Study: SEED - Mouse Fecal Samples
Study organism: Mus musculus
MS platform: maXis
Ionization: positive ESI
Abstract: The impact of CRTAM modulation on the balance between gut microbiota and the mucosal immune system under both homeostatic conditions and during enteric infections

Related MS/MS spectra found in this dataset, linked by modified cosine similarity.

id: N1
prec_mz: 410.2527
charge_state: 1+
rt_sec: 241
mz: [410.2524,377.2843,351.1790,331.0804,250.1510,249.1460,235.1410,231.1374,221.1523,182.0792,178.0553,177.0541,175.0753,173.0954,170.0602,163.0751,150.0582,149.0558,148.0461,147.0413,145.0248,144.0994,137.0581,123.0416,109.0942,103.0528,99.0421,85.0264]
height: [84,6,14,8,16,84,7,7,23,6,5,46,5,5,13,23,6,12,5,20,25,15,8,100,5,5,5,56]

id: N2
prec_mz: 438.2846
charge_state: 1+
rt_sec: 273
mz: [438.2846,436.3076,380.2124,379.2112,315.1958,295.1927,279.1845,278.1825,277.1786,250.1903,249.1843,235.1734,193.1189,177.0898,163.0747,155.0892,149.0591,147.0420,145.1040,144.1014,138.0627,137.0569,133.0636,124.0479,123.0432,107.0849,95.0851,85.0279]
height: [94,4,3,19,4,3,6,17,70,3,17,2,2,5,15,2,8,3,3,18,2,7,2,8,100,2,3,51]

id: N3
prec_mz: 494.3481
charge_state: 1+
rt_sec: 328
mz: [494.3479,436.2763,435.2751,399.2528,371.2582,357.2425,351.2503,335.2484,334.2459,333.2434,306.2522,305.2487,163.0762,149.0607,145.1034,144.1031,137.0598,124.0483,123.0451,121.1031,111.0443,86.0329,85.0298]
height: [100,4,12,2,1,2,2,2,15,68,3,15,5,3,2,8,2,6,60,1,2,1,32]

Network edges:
N3 vs N2: delta m/z 56.0635, +C4H8
N2 vs N1: delta m/z 28.0319, +C2H4

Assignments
N2: Lipid: CAR 17:4;O2 (C24H39NO6, [M+H]+).
N3: acylcarnitine; CAR 21:4;O2; C28H47NO6; [M+H]+.
N1: Lipid: CAR 15:4;O2 (C22H35NO6, [M+H]+). Only the carbons, unsaturation and extra oxygens of the chain are known.
